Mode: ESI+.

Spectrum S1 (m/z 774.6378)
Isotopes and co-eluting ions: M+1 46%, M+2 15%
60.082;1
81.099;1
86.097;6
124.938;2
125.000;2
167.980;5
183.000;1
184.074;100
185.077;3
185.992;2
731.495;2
Lipid: PC O-36:1 (C44H88NO7P, [M+H]+). Sum composition; the individual chains are not resolved. It comes off at 38.2 min. CE 30.
Peaks: 86.097: C5H12N+ | 184.074: C5H15NO4P+

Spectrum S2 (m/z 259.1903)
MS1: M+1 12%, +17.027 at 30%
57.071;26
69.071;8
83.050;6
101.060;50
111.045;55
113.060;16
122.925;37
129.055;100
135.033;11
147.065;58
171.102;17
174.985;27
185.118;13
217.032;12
Ion C14H27O4+, likely [M+H]+ of C14H26O4; structure open. Estimated probability 0.97. It comes off at 39.7 min. CE 30.
Structure candidates for C14H26O4 [M+H]+, most likely first: Diisobutyl adipate, CC(C)COC(=O)CCCCC(=O)OCC(C)C (49%) | dibutyladipate, CCCCOC(=O)CCCCC(=O)OCCCC (13%) | something else (38%)
Peaks: 57.071: C4H9+ | 69.071: C5H9+ | 83.050: C5H7O+ | 101.060: C5H9O2+ | 111.045: C6H7O2+ | 113.060: C6H9O2+ | 129.055: C6H9O3+ | 147.065: C6H11O4+ | 171.102: C9H15O3+ (loss of C5H12O) | 185.118: C10H17O3+ (loss of C4H10O)

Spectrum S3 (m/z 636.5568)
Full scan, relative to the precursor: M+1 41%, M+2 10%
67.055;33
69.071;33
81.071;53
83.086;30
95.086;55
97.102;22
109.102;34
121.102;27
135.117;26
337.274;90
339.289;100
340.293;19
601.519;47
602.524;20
Head-group and chain ions give diacylglycerol: DG 18:1_18:2, C39H70O5, [M+NH4]+. Double-bond positions are not determined. It comes off at 37.7 min. CE 30.
Peaks: 67.055: C5H7+ | 69.071: C5H9+ | 81.071: C6H9+ | 83.086: C6H11+ | 95.086: C7H11+ | 97.102: C7H13+ | 109.102: C8H13+ | 121.102: C9H13+ | 135.117: C10H15+ | 337.274: C21H37O3+ | 339.289: C21H39O3+ | 601.519: C39H69O4+ (loss of H2O + NH3)

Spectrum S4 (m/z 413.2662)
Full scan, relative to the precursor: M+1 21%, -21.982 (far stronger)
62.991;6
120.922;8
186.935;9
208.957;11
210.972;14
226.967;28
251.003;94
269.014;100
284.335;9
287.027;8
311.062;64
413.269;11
Unassigned. It comes off at 45.9 min. CE 30.

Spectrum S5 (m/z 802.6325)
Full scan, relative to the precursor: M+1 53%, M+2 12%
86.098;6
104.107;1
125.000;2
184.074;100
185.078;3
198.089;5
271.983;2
Lipid: PC 37:1 (C45H88NO8P, [M+H]+). It comes off at 37.3 min. CE 30.
Peaks: 86.098: C5H12N+ | 184.074: C5H15NO4P+ | 198.089: C6H17NO4P+

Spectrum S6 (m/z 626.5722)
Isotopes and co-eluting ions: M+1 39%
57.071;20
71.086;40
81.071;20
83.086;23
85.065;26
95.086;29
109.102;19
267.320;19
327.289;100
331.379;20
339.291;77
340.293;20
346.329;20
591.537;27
Head-group and chain ions give diacylglycerol: DG 17:0_18:1, C38H72O5, [M+NH4]+. Double-bond positions are not determined. It comes off at 39.6 min. CE 30.
Peaks: 57.071: C4H9+ | 71.086: C5H11+ | 81.071: C6H9+ | 83.086: C6H11+ | 85.065: C5H9O+ | 95.086: C7H11+ | 109.102: C8H13+ | 339.291: C21H39O3+ | 591.537: C38H71O4+ (loss of H2O + NH3)

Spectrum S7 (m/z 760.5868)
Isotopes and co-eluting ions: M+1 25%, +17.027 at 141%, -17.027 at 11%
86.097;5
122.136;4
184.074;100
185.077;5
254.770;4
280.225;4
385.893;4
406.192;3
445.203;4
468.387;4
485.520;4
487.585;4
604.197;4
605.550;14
PC 34:1, C42H82NO8P, [M+H]+; phosphatidylcholine by its class-specific fragments. It comes off at 37.3 min. CE 30.
Peaks: 86.097: C5H12N+ | 184.074: C5H15NO4P+ | 605.550: C39H73O4+

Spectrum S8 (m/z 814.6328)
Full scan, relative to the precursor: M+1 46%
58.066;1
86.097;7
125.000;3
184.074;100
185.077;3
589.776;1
[M+H]+ of PC 38:2, C46H88NO8P (rule-based lipid annotation). It comes off at 37.4 min. CE 30.
Peaks: 86.097: C5H12N+ | 184.074: C5H15NO4P+

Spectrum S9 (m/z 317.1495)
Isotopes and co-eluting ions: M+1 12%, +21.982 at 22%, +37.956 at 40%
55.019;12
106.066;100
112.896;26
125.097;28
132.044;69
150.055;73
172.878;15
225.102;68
Ion C17H21N2O4+, likely [M+H]+ of C17H20N2O4; structure open. Estimated probability 0.73. It comes off at 40.4 min. CE 30.
Structure candidates for C17H20N2O4 [M+H]+, most likely first: Nc1ccc(Cc2ccc(NC(=O)OCC(O)CO)cc2)cc1 (in silico) (18%) | something else (82%)
Peaks: 106.066: C7H8N+ | 125.097: C8H13O+ | 132.044: C8H6NO+ | 150.055: C8H8NO2+ | 225.102: C14H13N2O+ (loss of C3H8O3)

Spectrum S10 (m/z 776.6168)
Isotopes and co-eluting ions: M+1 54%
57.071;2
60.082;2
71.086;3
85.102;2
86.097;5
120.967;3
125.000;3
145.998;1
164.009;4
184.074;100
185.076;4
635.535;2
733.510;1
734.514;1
Level 3: PC 35:0 | C43H86NO8P | [M+H]+. It comes off at 37.1 min. CE 30.
Peaks: 86.097: C5H12N+ | 184.074: C5H15NO4P+

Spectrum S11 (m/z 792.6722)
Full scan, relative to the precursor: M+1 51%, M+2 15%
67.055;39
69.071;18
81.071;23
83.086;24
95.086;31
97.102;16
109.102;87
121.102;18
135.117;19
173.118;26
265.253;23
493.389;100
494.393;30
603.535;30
Best ion formula, uncertain: C48H90NO7+. It comes off at 40.2 min. CE 30.
Peaks: 67.055: C5H7+ | 69.071: C5H9+ | 81.071: C6H9+ | 83.086: C6H11+ | 95.086: C7H11+ | 97.102: C7H13+ | 109.102: C8H13+ | 121.102: C9H13+ | 135.117: C10H15+ | 173.118: C9H17O3+ | 265.253: C18H33O+ | 493.389: C30H53O5+ | 603.535: C39H71O4+

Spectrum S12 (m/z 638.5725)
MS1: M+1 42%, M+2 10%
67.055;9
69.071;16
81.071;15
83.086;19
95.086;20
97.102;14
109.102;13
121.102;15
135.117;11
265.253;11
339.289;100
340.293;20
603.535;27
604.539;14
diacylglycerol; DG 18:1_18:1; C39H72O5; [M+NH4]+. It comes off at 39.1 min. CE 30.
Peaks: 67.055: C5H7+ | 69.071: C5H9+ | 81.071: C6H9+ | 83.086: C6H11+ | 95.086: C7H11+ | 97.102: C7H13+ | 109.102: C8H13+ | 121.102: C9H13+ | 135.117: C10H15+ | 265.253: C18H33O+ | 339.289: C21H39O3+ | 603.535: C39H71O4+ (loss of H2O + NH3)

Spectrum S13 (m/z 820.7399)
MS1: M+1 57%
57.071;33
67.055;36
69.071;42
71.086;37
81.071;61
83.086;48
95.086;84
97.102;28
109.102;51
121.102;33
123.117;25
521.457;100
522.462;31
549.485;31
triacylglycerol; TG 48:2; C51H94O6; [M+NH4]+. It comes off at 46.1 min. CE 30.
Peaks: 57.071: C4H9+ | 67.055: C5H7+ | 69.071: C5H9+ | 71.086: C5H11+ | 81.071: C6H9+ | 83.086: C6H11+ | 95.086: C7H11+ | 97.102: C7H13+ | 109.102: C8H13+ | 121.102: C9H13+ | 123.117: C9H15+ | 521.457: C33H61O4+

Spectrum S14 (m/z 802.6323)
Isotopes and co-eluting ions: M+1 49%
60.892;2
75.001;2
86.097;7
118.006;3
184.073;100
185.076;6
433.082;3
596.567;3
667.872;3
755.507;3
phosphatidylcholine; PC 37:1; C45H88NO8P; [M+H]+. It comes off at 37.9 min. CE 30.
Peaks: 86.097: C5H12N+ | 184.073: C5H15NO4P+

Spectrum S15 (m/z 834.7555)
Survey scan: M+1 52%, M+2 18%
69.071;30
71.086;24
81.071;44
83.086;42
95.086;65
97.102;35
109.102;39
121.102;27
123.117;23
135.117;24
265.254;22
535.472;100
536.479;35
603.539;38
triacylglycerol; TG 49:2; C52H96O6; [M+NH4]+. It comes off at 46.5 min. CE 30.
Peaks: 69.071: C5H9+ | 71.086: C5H11+ | 81.071: C6H9+ | 83.086: C6H11+ | 95.086: C7H11+ | 97.102: C7H13+ | 109.102: C8H13+ | 121.102: C9H13+ | 123.117: C9H15+ | 135.117: C10H15+ | 265.254: C18H33O+ | 535.472: C34H63O4+

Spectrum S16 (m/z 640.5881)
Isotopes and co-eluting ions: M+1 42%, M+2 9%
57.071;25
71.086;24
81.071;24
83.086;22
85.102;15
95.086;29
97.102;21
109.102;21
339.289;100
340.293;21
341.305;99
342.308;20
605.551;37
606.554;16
[M+NH4]+ of DG 18:0_18:1, C39H74O5 (rule-based lipid annotation). It comes off at 40.4 min. CE 30.
Peaks: 57.071: C4H9+ | 71.086: C5H11+ | 81.071: C6H9+ | 83.086: C6H11+ | 85.102: C6H13+ | 95.086: C7H11+ | 97.102: C7H13+ | 109.102: C8H13+ | 339.289: C21H39O3+ | 341.305: C21H41O3+ | 605.551: C39H73O4+ (loss of H2O + NH3)

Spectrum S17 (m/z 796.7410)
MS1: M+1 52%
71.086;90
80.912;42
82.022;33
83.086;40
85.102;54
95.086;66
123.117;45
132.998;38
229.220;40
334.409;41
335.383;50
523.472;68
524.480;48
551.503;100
Level 3: TG 46:0 | C49H94O6 | [M+NH4]+. It comes off at 46.7 min. CE 30.
Peaks: 71.086: C5H11+ | 83.086: C6H11+ | 85.102: C6H13+ | 95.086: C7H11+ | 123.117: C9H15+ | 523.472: C33H63O4+

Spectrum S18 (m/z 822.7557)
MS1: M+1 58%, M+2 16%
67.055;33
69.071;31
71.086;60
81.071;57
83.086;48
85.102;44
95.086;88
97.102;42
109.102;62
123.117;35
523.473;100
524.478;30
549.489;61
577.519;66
[M+NH4]+ of TG 48:1, C51H96O6 (rule-based lipid annotation). It comes off at 47.0 min. CE 30.
Peaks: 67.055: C5H7+ | 69.071: C5H9+ | 71.086: C5H11+ | 81.071: C6H9+ | 83.086: C6H11+ | 85.102: C6H13+ | 95.086: C7H11+ | 97.102: C7H13+ | 109.102: C8H13+ | 123.117: C9H15+ | 523.473: C33H63O4+ | 549.489: C35H65O4+ | 577.519: C37H69O4+

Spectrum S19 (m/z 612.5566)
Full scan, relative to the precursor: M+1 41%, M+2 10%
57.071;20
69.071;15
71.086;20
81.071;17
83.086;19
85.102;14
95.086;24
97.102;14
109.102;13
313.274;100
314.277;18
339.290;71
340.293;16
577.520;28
Fragments are those of a diacylglycerol. Mass fits DG 16:0_18:1, C37H70O5, as [M+NH4]+. It comes off at 38.6 min. CE 30.
Peaks: 57.071: C4H9+ | 69.071: C5H9+ | 71.086: C5H11+ | 81.071: C6H9+ | 83.086: C6H11+ | 85.102: C6H13+ | 95.086: C7H11+ | 97.102: C7H13+ | 109.102: C8H13+ | 313.274: C19H37O3+ | 339.290: C21H39O3+ | 577.520: C37H69O4+ (loss of H2O + NH3)

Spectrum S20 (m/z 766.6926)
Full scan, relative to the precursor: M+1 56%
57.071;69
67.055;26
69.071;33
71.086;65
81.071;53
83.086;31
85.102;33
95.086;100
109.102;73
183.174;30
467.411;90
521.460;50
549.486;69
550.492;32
[M+NH4]+ of TG 44:1, C47H88O6 (rule-based lipid annotation). Sum composition; the individual chains are not resolved. It comes off at 44.9 min. CE 30.
Peaks: 57.071: C4H9+ | 67.055: C5H7+ | 69.071: C5H9+ | 71.086: C5H11+ | 81.071: C6H9+ | 83.086: C6H11+ | 85.102: C6H13+ | 95.086: C7H11+ | 109.102: C8H13+ | 183.174: C12H23O+ | 467.411: C29H55O4+

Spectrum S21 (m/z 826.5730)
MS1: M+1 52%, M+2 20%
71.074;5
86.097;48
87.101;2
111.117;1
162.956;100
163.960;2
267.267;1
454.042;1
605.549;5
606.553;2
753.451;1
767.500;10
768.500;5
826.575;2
[M+K]+ of PC 36:1, C44H86NO8P. Another ion of the same compound would help confirm this. Estimated probability 0.90. It comes off at 36.8 min. CE 30.
Peaks: 86.097: C5H12N+ | 162.956: C2H5KO4P+ | 767.500: C41H77KO8P+ (loss of C3H9N) | 826.575: C44H86KNO8P+ (precursor)

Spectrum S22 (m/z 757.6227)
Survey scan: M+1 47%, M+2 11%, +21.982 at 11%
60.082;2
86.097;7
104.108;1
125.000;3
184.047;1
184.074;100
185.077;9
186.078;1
SM 38:2;O2, C43H85N2O6P, [M+H]+; sphingomyelin by its class-specific fragments. It comes off at 35.8 min. CE 30.
Peaks: 86.097: C5H12N+ | 184.074: C5H15NO4P+

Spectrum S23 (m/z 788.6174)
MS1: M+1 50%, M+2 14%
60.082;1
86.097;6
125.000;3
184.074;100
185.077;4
PC 36:1, C44H86NO8P, [M+H]+; phosphatidylcholine by its class-specific fragments. Sum composition; the individual chains are not resolved. It comes off at 36.7 min. CE 30.
Peaks: 86.097: C5H12N+ | 184.074: C5H15NO4P+

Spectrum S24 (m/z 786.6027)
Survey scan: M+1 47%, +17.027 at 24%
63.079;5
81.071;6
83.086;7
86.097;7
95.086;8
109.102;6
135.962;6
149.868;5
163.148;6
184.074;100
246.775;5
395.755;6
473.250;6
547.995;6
phosphatidylcholine; PC 36:2; C44H84NO8P; [M+H]+. Only the total of carbons and double bonds is known. It comes off at 38.2 min. CE 30.
Peaks: 81.071: C6H9+ | 83.086: C6H11+ | 86.097: C5H12N+ | 95.086: C7H11+ | 109.102: C8H13+ | 163.148: C12H19+ | 184.074: C5H15NO4P+

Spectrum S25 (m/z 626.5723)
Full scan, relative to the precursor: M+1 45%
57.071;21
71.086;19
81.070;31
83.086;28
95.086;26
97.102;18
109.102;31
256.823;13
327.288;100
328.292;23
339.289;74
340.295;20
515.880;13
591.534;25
Level 3: DG 17:0_18:1 | C38H72O5 | [M+NH4]+. It comes off at 39.2 min. CE 30.
Peaks: 57.071: C4H9+ | 71.086: C5H11+ | 81.070: C6H9+ | 83.086: C6H11+ | 95.086: C7H11+ | 97.102: C7H13+ | 109.102: C8H13+ | 339.289: C21H39O3+ | 591.534: C38H71O4+ (loss of H2O + NH3)

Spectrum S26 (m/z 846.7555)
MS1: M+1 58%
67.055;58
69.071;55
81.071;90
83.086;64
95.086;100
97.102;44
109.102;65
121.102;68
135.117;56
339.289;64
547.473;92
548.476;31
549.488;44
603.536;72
triacylglycerol; TG 50:3; C53H96O6; [M+NH4]+. Sum composition; the individual chains are not resolved. It comes off at 46.3 min. CE 30.
Peaks: 67.055: C5H7+ | 69.071: C5H9+ | 81.071: C6H9+ | 83.086: C6H11+ | 95.086: C7H11+ | 97.102: C7H13+ | 109.102: C8H13+ | 121.102: C9H13+ | 135.117: C10H15+ | 339.289: C21H39O3+ | 547.473: C35H63O4+ | 549.488: C35H65O4+ | 603.536: C39H71O4+

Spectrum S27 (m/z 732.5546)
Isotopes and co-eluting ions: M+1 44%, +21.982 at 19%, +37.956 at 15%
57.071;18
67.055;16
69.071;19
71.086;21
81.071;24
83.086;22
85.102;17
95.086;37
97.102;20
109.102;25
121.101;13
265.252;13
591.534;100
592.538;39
PE 35:1, C40H78NO8P, [M+H]+; phosphatidylethanolamine by its class-specific fragments. It comes off at 36.3 min. CE 30.
Peaks: 57.071: C4H9+ | 67.055: C5H7+ | 69.071: C5H9+ | 71.086: C5H11+ | 81.071: C6H9+ | 83.086: C6H11+ | 85.102: C6H13+ | 95.086: C7H11+ | 97.102: C7H13+ | 109.102: C8H13+ | 121.101: C9H13+ | 265.252: C18H33O+

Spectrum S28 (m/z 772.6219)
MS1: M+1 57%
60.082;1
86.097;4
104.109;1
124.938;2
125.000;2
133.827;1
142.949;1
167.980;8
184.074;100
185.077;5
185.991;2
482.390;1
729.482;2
ether phosphatidylcholine; PC O-36:2; C44H86NO7P; [M+H]+. It comes off at 36.9 min. CE 30.
Peaks: 184.074: C5H15NO4P+

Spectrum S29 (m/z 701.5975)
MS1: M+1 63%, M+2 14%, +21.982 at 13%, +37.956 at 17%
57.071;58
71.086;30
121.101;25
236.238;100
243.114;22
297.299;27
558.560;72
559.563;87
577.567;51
Not annotated. It comes off at 37.0 min. CE 30.

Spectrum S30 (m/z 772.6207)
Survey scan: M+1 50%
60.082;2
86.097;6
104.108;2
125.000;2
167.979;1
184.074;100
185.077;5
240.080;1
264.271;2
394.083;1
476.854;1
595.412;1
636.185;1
Level 3: PC O-36:2 | C44H86NO7P | [M+H]+. It comes off at 36.6 min. CE 30.
Peaks: 86.097: C5H12N+ | 184.074: C5H15NO4P+

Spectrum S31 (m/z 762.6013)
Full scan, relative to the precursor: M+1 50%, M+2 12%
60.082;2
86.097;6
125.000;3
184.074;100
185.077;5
PC 34:0, C42H84NO8P, [M+H]+; phosphatidylcholine by its class-specific fragments. It comes off at 36.5 min. CE 30.
Peaks: 86.097: C5H12N+ | 184.074: C5H15NO4P+

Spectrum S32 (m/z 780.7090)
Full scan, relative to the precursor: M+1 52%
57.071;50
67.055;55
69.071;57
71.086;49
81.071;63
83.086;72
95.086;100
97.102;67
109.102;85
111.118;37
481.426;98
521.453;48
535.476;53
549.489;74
Lipid: TG 45:1 (C48H90O6, [M+NH4]+). It comes off at 45.1 min. CE 30.
Peaks: 57.071: C4H9+ | 67.055: C5H7+ | 69.071: C5H9+ | 71.086: C5H11+ | 81.071: C6H9+ | 83.086: C6H11+ | 95.086: C7H11+ | 97.102: C7H13+ | 109.102: C8H13+ | 111.118: C8H15+ | 481.426: C30H57O4+ | 549.489: C35H65O4+

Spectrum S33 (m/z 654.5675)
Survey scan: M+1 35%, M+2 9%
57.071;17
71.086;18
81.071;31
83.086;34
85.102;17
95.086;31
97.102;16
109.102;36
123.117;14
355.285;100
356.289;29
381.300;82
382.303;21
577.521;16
Ion C39H76NO6+, likely [M+NH4]+ of C39H72O6; structure open. Estimated probability 0.99. It comes off at 40.0 min. CE 30.
Peaks: 57.071: C4H9+ | 71.086: C5H11+ | 81.071: C6H9+ | 83.086: C6H11+ | 85.102: C6H13+ | 95.086: C7H11+ | 97.102: C7H13+ | 109.102: C8H13+ | 123.117: C9H15+ | 355.285: C21H39O4+ | 381.300: C23H41O4+ | 577.521: C37H69O4+ (loss of C2H7NO2)

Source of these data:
Organism listed for the study: Reticulitermes speratus
Acquired on: Q Exactive
Sample: organism: Reticulitermes speratus; tissue: Worker midgut content; isolate: WMC_MT548
